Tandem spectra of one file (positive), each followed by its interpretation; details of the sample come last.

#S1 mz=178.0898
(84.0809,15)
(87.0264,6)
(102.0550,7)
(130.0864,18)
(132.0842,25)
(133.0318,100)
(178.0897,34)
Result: Ion formula C7H16NO2S+; adduct and structure open. Class: Carboxylic acids and derivatives. Confidence 1.00. Retention 0.6 min.
Peak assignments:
178.0897 = precursor
133.0318 = C5H9O2S+
132.0842 = C6H14NS+
130.0864 = C6H12NO2+
102.0550 = C4H8NO2+
87.0264 = C4H7S+
84.0809 = C5H10N+

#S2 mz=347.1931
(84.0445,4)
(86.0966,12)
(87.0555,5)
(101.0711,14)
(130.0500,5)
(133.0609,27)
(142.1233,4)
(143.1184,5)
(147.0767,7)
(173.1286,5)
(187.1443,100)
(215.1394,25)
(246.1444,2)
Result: C14H27N4O6+; most likely C14H26N4O6 as [M+H]+. No structure assigned. Class: Polypeptides. Confidence 1.00. Retention 0.7 min.
Peak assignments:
215.1394 = C10H19N2O3+
187.1443 = C9H19N2O2+
173.1286 = C8H17N2O2+
147.0767 = C5H11N2O3+
143.1184 = C7H15N2O+
133.0609 = C4H9N2O3+
130.0500 = C5H8NO3+
101.0711 = C4H9N2O+
87.0555 = C3H7N2O+
86.0966 = C5H12N+
Candidates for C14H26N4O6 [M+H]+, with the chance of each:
Thr-Leu-Asn, CC(C)CC(NC(=O)C(N)C(C)O)C(=O)NC(CC(N)=O)C(=O)O (0.12)
Thr-Ile-Asn, CCC(C)C(NC(=O)C(N)C(C)O)C(=O)NC(CC(N)=O)C(=O)O (0.03)
not listed (0.85)

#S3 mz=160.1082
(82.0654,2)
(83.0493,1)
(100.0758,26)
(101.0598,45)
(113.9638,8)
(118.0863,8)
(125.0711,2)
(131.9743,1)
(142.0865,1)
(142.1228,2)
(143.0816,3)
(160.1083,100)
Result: C6H14N3O2+; most likely C6H13N3O2 as [M+H]+. No structure assigned. Class: Carboxylic acids and derivatives. Confidence 0.97. Retention 0.6 min.
Peak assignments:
160.1083 = precursor
143.0816 = C6H11N2O2+
118.0863 = C5H12NO2+
101.0598 = C5H9O2+
100.0758 = C5H10NO+
82.0654 = C5H8N+
Candidates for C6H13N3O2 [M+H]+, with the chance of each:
Guanidinobutyric acid methyl ester, COC(=O)CCCNC(=N)N (0.37)
delta-guanidinovaleric acid, N=C(N)NCCCCC(=O)O (0.07)
not listed (0.56)

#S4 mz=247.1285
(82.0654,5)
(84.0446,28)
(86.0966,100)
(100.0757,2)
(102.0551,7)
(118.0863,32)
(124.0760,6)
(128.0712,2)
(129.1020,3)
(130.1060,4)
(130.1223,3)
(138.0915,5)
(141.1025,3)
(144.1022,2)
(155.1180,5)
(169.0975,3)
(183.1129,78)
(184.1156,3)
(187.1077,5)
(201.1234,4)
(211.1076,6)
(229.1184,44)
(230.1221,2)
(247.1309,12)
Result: C10H19N2O5+; most likely C10H18N2O5 as [M+H]+. No structure assigned. Class: Carboxylic acids and derivatives. Confidence 0.95. Retention 0.6 min.
Peak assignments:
247.1309 = precursor
229.1184 = C10H17N2O4+
211.1076 = C10H15N2O3+
187.1077 = C8H15N2O3+
183.1129 = C9H15N2O2+
155.1180 = C8H15N2O+
138.0915 = C8H12NO+
124.0760 = C7H10NO+
118.0863 = C5H12NO2+
102.0551 = C4H8NO2+
86.0966 = C5H12N+
84.0446 = C4H6NO+
82.0654 = C5H8N+
Candidates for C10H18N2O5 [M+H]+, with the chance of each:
Ile-Asp, CCC(C)C(N)C(=O)NC(CC(=O)O)C(=O)O (0.14)
Leu-Asp, CC(C)CC(N)C(=O)NC(CC(=O)O)C(=O)O (0.12)
Asp-Ile, CCC(C)C(NC(=O)C(N)CC(=O)O)C(=O)O (0.03)
not listed (0.71)

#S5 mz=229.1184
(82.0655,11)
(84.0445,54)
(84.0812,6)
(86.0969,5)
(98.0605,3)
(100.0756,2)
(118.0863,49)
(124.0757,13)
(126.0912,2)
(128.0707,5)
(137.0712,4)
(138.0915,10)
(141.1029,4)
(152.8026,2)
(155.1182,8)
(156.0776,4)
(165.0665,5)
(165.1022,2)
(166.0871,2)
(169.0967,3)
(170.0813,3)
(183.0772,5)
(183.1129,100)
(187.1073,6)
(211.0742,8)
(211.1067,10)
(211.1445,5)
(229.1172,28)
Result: Ion formula C10H17N2O4+; adduct and structure open. Class: Carboxylic acids and derivatives. Confidence 0.99. Retention 0.6 min.
Peak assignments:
229.1172 = precursor
187.1073 = C8H15N2O3+
183.1129 = C9H15N2O2+
183.0772 = C8H11N2O3+
165.0665 = C8H9N2O2+
155.1182 = C8H15N2O+
141.1029 = C7H13N2O+
138.0915 = C8H12NO+
128.0707 = C6H10NO2+
124.0757 = C7H10NO+
118.0863 = C5H12NO2+
86.0969 = C5H12N+
84.0812 = C5H10N+
84.0445 = C4H6NO+
82.0655 = C5H8N+

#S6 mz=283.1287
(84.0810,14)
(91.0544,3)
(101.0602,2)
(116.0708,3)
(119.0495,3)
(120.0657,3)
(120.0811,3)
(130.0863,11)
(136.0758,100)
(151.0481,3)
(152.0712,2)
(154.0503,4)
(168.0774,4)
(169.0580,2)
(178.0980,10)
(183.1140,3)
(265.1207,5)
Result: C13H19N2O5+; most likely C13H18N2O5 as [M+H]+. No structure assigned. Class: Carboxylic acids and derivatives. Confidence 0.94. Retention 0.6 min.
Peak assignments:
154.0503 = C7H8NO3+
136.0758 = C8H10NO+
130.0863 = C6H12NO2+
84.0810 = C5H10N+
Candidates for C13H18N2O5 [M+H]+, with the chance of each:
tyrosylthreonine, CC(O)C(NC(=O)C(N)Cc1ccc(O)cc1)C(=O)O (0.48)
not listed (0.52)

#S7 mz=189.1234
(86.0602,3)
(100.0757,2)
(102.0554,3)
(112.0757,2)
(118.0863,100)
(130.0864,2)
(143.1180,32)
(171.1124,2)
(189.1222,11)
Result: C8H17N2O3+; most likely C8H16N2O3 as [M+H]+. No structure assigned. Class: Carboxylic acids and derivatives. Confidence 0.98. Retention 0.6 min.
Peak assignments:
189.1222 = precursor
143.1180 = C7H15N2O+
118.0863 = C5H12NO2+
Candidates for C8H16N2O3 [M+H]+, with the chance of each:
Ala-Val, CC(N)C(=O)NC(C(=O)O)C(C)C (0.17)
not listed (0.83)

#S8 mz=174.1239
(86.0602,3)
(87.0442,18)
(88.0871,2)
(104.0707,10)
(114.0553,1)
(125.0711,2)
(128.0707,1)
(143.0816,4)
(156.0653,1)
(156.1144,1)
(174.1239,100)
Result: C7H16N3O2+; most likely C7H15N3O2 as [M+H]+. No structure assigned. Class: Carboxylic acids and derivatives. Confidence 0.97. Retention 0.6 min.
Peak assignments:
174.1239 = precursor
143.0816 = C6H11N2O2+
125.0711 = C6H9N2O+
104.0707 = C4H10NO2+
88.0871 = C3H10N3+
87.0442 = C4H7O2+
86.0602 = C4H8NO+
Candidates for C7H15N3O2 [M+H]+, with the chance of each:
CN=C(NC)NCCCC(=O)O (in silico) (0.23)
not listed (0.77)

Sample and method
Organism: Mus musculus
Acquired on: Q Exactive
Preparation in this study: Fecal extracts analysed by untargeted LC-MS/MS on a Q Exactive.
Sample metadata: material: feces; medium: normal chow diet; treatment: vehicle
Title: BSH diet mouse fecal QE
Tags: bile, bile salt hydrolase, diet, fecal
